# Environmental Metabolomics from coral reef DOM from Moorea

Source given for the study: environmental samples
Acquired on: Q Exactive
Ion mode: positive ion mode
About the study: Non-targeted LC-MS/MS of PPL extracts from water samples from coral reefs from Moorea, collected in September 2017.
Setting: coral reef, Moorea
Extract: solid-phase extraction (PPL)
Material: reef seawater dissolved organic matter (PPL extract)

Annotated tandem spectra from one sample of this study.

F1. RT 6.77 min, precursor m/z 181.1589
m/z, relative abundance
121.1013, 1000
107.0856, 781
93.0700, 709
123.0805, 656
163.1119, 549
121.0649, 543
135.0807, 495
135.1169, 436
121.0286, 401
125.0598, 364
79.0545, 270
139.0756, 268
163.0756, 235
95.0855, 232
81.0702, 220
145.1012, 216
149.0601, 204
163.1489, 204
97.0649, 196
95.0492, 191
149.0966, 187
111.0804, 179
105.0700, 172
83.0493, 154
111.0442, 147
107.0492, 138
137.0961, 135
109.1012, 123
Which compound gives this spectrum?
Composition C12H21O+; not identified further. Estimated probability 1.00.
Assigned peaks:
- 163.1489 = C12H19+ (H2O lost)
- 137.0961 = C9H13O+ (C3H8 lost)
- 135.1169 = C10H15+ (C2H6O lost)
- 123.0805 = C8H11O+ (C4H10 lost)
- 121.1013 = C9H13+ (C3H8O lost)
- 111.0804 = C7H11O+ (C5H10 lost)
- 109.1012 = C8H13+ (C4H8O lost)
- 107.0856 = C8H11+ (C4H10O lost)
- 97.0649 = C6H9O+ (C6H12 lost)
- 95.0855 = C7H11+ (C5H10O lost)
- 95.0492 = C6H7O+ (C6H14 lost)
- 93.0700 = C7H9+ (C5H12O lost)
- 83.0493 = C5H7O+ (C7H14 lost)
- 81.0702 = C6H9+ (C6H12O lost)
- 79.0545 = C6H7+ (C6H14O lost)

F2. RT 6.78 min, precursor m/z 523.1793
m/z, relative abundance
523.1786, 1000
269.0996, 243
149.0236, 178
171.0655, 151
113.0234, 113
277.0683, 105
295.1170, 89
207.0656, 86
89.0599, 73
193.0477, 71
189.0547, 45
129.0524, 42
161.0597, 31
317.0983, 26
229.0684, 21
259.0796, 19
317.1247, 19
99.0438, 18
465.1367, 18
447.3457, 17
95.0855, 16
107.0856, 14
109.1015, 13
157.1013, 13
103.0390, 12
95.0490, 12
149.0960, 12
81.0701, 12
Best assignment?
C23H32NaO12+; most likely C23H32O12 as [M+Na]+. No structure assigned. Estimated probability 0.95.
Assigned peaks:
- 523.1786 = precursor
- 465.1367 = C20H26NaO11+ (C3H6O lost)
- 295.1170 = C15H19O6+
- 277.0683 = C12H14NaO6+
- 269.0996 = C11H18NaO6+
- 259.0796 = C9H16NaO7+
- 229.0684 = C8H14NaO6+
- 207.0656 = C11H11O4+
- 193.0477 = C8H10NaO4+
- 189.0547 = C11H9O3+
- 171.0655 = C8H11O4+
- 161.0597 = C10H9O2+
- 157.1013 = C12H13+
- 149.0960 = C10H13O+
- 149.0236 = C8H5O3+
- 129.0524 = C4H10NaO3+
- 113.0234 = C5H5O3+
- 109.1015 = C8H13+
- 107.0856 = C8H11+
- 103.0390 = C4H7O3+
- 99.0438 = C5H7O2+
- 95.0855 = C7H11+
- 95.0490 = C6H7O+
- 89.0599 = C4H9O2+
- 81.0701 = C6H9+

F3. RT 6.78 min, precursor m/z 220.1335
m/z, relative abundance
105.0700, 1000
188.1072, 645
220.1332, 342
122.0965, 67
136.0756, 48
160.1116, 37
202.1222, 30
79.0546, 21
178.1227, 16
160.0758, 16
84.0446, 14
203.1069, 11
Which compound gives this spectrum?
C13H18NO2+; most likely C13H17NO2 as [M+H]+. No structure assigned. Estimated probability 0.75.
Assigned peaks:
- 220.1332 = precursor
- 188.1072 = C12H14NO+ (CH4O lost)
- 136.0756 = C8H10NO+ (C5H8O lost)
- 122.0965 = C8H12N+ (C5H6O2 lost)
- 105.0700 = C8H9+ (C5H9NO2 lost)

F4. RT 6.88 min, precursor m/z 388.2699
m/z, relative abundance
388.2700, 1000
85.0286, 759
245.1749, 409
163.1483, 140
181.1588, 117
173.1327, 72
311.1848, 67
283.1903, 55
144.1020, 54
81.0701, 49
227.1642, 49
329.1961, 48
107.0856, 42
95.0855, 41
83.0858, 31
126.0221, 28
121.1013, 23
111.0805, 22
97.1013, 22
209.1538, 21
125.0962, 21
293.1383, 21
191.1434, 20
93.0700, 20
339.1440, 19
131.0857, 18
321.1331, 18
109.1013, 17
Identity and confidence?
[M+H]+ of CAR 13:1;O2, C20H37NO6 (rule-based lipid annotation). Only the carbons, unsaturation and extra oxygens of the chain are known.
Assigned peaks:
- 388.2700 = precursor
- 329.1961 = C17H29O6+ (C3H9N lost)
- 311.1848 = C17H27O5+ (C3H11NO lost)
- 283.1903 = C16H27O4+ (C4H11NO2 lost)
- 245.1749 = C13H25O4+ (C7H13NO2 lost)
- 227.1642 = C13H23O3+ (C7H15NO3 lost)
- 181.1588 = C12H21O+
- 173.1327 = C13H17+
- 163.1483 = C12H19+
- 144.1020 = C7H14NO2+
- 107.0856 = C8H11+
- 95.0855 = C7H11+
- 85.0286 = C4H5O2+
- 83.0858 = C6H11+
- 81.0701 = C6H9+

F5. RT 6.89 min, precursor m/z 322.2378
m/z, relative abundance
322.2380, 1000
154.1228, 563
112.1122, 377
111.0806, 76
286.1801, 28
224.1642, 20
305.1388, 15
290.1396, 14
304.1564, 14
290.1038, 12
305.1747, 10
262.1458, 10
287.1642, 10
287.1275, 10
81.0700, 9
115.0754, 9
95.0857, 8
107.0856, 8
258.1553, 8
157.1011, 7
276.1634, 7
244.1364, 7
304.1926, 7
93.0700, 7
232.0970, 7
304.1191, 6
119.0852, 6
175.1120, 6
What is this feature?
Composition C19H32NO3+; not identified further. Estimated probability 0.97.
Assigned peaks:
- 322.2380 = precursor
- 154.1228 = C9H16NO+ (C10H16O2 lost)
- 112.1122 = C7H14N+
- 111.0806 = C7H11O+

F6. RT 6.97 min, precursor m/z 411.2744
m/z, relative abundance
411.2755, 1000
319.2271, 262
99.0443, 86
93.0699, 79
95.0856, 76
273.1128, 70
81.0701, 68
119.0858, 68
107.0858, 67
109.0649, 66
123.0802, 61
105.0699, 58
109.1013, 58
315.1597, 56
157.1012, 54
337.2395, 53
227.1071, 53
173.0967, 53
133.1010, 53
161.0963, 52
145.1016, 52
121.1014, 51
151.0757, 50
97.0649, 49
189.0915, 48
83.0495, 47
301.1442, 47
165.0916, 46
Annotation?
Tentative composition C23H39O6+. Estimated probability 0.81.
Assigned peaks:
- 411.2755 = precursor
- 319.2271 = C20H31O3+ (C3H8O3 lost)
- 189.0915 = C12H13O2+
- 173.0967 = C12H13O+
- 165.0916 = C10H13O2+
- 161.0963 = C11H13O+
- 157.1012 = C12H13+
- 151.0757 = C9H11O2+
- 145.1016 = C11H13+
- 133.1010 = C10H13+
- 123.0802 = C8H11O+
- 121.1014 = C9H13+
- 119.0858 = C9H11+
- 109.1013 = C8H13+
- 109.0649 = C7H9O+
- 107.0858 = C8H11+
- 105.0699 = C8H9+
- 99.0443 = C5H7O2+
- 97.0649 = C6H9O+
- 95.0856 = C7H11+
- 93.0699 = C7H9+
- 83.0495 = C5H7O+
- 81.0701 = C6H9+

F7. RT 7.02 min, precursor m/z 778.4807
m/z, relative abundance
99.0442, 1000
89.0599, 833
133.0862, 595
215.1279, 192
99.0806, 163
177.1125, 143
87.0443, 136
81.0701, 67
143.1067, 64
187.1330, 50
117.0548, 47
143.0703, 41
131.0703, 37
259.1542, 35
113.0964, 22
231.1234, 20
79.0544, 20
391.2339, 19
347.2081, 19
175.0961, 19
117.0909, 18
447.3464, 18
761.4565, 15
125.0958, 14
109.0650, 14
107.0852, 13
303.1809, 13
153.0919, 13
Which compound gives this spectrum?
C35H72NO17+; most likely C35H68O17 as [M+NH4]+. No structure assigned. Estimated probability 0.97.
Chance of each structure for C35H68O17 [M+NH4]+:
- C#CCOCCOCCOCCOCCOCCOCCOCCOCCOCCOCCOCCOCCOCCOCCOCCOCCO: 16%
- other: 84%
Assigned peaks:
- 215.1279 = C11H19O4+
- 187.1330 = C10H19O3+
- 177.1125 = C8H17O4+
- 143.1067 = C8H15O2+
- 143.0703 = C7H11O3+
- 133.0862 = C6H13O3+
- 117.0548 = C5H9O3+
- 99.0806 = C6H11O+
- 99.0442 = C5H7O2+
- 89.0599 = C4H9O2+
- 87.0443 = C4H7O2+
- 81.0701 = C6H9+

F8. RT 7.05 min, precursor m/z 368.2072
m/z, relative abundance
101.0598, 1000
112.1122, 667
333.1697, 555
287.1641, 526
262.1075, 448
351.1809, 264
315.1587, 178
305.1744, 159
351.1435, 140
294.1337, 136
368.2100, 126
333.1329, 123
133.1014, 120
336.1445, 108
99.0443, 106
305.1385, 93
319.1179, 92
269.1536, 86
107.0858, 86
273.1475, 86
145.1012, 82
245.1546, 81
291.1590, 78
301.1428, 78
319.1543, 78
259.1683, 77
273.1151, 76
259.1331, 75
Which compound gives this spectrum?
Composition C19H30NO6+; not identified further. Estimated probability 1.00.
Assigned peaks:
- 368.2100 = precursor
- 351.1809 = C19H27O6+ (NH3 lost)
- 333.1697 = C19H25O5+ (H2O + NH3 lost)
- 319.1543 = C18H23O5+ (CH7NO lost)
- 315.1587 = C19H23O4+ (2 H2O + NH3 lost)
- 305.1744 = C18H25O4+ (CH5NO2 lost)
- 305.1385 = C17H21O5+ (C2H9NO lost)
- 301.1428 = C18H21O4+ (CH9NO2 lost)
- 294.1337 = C15H20NO5+ (C4H10O lost)
- 291.1590 = C17H23O4+ (C2H7NO2 lost)
- 287.1641 = C18H23O3+ (CH7NO3 lost)
- 269.1536 = C18H21O2+ (CH9NO4 lost)
- 259.1331 = C16H19O3+ (C3H11NO3 lost)
- 245.1546 = C16H21O2+ (C3H9NO4 lost)
- 145.1012 = C11H13+
- 133.1014 = C10H13+
- 107.0858 = C8H11+
- 101.0598 = C5H9O2+
- 99.0443 = C5H7O2+

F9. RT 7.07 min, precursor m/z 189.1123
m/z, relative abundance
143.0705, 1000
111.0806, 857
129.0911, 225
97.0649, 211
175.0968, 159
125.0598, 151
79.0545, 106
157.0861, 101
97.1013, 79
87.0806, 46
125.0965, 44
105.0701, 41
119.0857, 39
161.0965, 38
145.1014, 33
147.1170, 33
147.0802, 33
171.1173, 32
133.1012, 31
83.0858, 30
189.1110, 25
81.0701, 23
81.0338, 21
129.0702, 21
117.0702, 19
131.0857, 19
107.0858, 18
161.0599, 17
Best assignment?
C9H17O4+; most likely C9H16O4 as [M+H]+. No structure assigned. Estimated probability 0.98.
Assigned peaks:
- 189.1110 = precursor
- 175.0968 = C8H15O4+ (CH2 lost)
- 157.0861 = C8H13O3+ (CH4O lost)
- 143.0705 = C7H11O3+ (C2H6O lost)
- 129.0911 = C7H13O2+ (C2H4O2 lost)
- 125.0965 = C8H13O+ (CH2O2 + H2O lost)
- 125.0598 = C7H9O2+ (C2H8O2 lost)
- 111.0806 = C7H11O+ (C2H6O3 lost)
- 105.0701 = C8H9+ (CH8O4 lost)
- 97.1013 = C7H13+ (C2H4O4 lost)
- 97.0649 = C6H9O+ (C3H8O3 lost)
- 87.0806 = C5H11O+ (C4H6O3 lost)
- 79.0545 = C6H7+ (C3H10O4 lost)

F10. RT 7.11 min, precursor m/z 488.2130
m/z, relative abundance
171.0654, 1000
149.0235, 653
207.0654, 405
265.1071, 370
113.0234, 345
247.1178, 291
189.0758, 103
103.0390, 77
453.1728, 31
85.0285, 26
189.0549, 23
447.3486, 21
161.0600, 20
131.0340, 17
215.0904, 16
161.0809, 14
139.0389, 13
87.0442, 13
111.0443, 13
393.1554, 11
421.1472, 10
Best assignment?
C22H34NO11+; most likely C22H30O11 as [M+NH4]+. No structure assigned. Class: Carboxylic acids and derivatives. Estimated probability 0.92.
Assigned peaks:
- 265.1071 = C14H17O5+
- 247.1178 = C11H19O6+
- 207.0654 = C11H11O4+
- 189.0758 = C8H13O5+
- 171.0654 = C8H11O4+
- 149.0235 = C8H5O3+
- 113.0234 = C5H5O3+
- 103.0390 = C4H7O3+

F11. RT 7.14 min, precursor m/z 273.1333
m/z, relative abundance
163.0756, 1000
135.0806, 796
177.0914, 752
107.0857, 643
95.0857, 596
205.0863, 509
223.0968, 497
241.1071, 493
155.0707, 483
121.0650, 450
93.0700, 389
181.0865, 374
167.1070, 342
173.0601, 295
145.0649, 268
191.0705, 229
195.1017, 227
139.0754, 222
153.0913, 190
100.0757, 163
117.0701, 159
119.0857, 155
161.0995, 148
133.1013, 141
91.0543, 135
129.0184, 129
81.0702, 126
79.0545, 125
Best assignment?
C13H21O6+; most likely C13H20O6 as [M+H]+. No structure assigned. Estimated probability 0.97.
Assigned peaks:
- 241.1071 = C12H17O5+ (CH4O lost)
- 223.0968 = C12H15O4+ (CH6O2 lost)
- 205.0863 = C12H13O3+ (CH8O3 lost)
- 195.1017 = C11H15O3+ (C2H6O3 lost)
- 191.0705 = C11H11O3+ (C2H10O3 lost)
- 181.0865 = C10H13O3+ (C3H8O3 lost)
- 177.0914 = C11H13O2+ (C2H8O4 lost)
- 173.0601 = C11H9O2+ (C2H12O4 lost)
- 167.1070 = C10H15O2+ (C3H6O4 lost)
- 163.0756 = C10H11O2+ (C3H10O4 lost)
- 155.0707 = C8H11O3+ (C5H10O3 lost)
- 153.0913 = C9H13O2+ (C4H8O4 lost)
- 145.0649 = C10H9O+ (C3H12O5 lost)
- 139.0754 = C8H11O2+ (C5H10O4 lost)
- 135.0806 = C9H11O+ (C4H10O5 lost)
- 133.1013 = C10H13+ (C3H8O6 lost)
- 129.0184 = C5H5O4+ (C8H16O2 lost)
- 121.0650 = C8H9O+ (C5H12O5 lost)
- 119.0857 = C9H11+ (C4H10O6 lost)
- 117.0701 = C9H9+ (C4H12O6 lost)
- 107.0857 = C8H11+ (C5H10O6 lost)
- 95.0857 = C7H11+ (C6H10O6 lost)
- 93.0700 = C7H9+ (C6H12O6 lost)
- 91.0543 = C7H7+ (C6H14O6 lost)
- 81.0702 = C6H9+ (C7H12O6 lost)
- 79.0545 = C6H7+ (C7H14O6 lost)

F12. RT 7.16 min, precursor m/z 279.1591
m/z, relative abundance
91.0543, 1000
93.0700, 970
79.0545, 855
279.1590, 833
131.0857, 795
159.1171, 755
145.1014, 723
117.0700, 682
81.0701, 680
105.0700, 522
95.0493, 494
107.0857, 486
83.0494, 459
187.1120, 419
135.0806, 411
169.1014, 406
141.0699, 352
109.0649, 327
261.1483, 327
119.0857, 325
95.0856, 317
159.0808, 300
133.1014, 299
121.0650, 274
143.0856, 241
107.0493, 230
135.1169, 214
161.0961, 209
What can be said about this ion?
C16H23O4+; most likely C16H22O4 as [M+H]+. No structure assigned. Estimated probability 0.85.
Assigned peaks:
- 279.1590 = precursor
- 261.1483 = C16H21O3+ (H2O lost)
- 187.1120 = C13H15O+ (C3H8O3 lost)
- 169.1014 = C13H13+ (C3H10O4 lost)
- 161.0961 = C11H13O+ (C5H10O3 lost)
- 159.1171 = C12H15+ (C4H8O4 lost)
- 159.0808 = C11H11O+ (C5H12O3 lost)
- 145.1014 = C11H13+ (C5H10O4 lost)
- 143.0856 = C11H11+ (C5H12O4 lost)
- 141.0699 = C11H9+ (C5H14O4 lost)
- 135.1169 = C10H15+ (C6H8O4 lost)
- 135.0806 = C9H11O+ (C7H12O3 lost)
- 133.1014 = C10H13+ (C6H10O4 lost)
- 131.0857 = C10H11+ (C6H12O4 lost)
- 121.0650 = C8H9O+ (C8H14O3 lost)
- 119.0857 = C9H11+ (C7H12O4 lost)
- 117.0700 = C9H9+ (C7H14O4 lost)
- 109.0649 = C7H9O+ (C9H14O3 lost)
- 107.0857 = C8H11+ (C8H12O4 lost)
- 107.0493 = C7H7O+ (C9H16O3 lost)
- 105.0700 = C8H9+ (C8H14O4 lost)
- 95.0856 = C7H11+ (C9H12O4 lost)
- 95.0493 = C6H7O+ (C10H16O3 lost)
- 93.0700 = C7H9+ (C9H14O4 lost)
- 91.0543 = C7H7+ (C9H16O4 lost)
- 83.0494 = C5H7O+ (C11H16O3 lost)
- 81.0701 = C6H9+ (C10H14O4 lost)
- 79.0545 = C6H7+
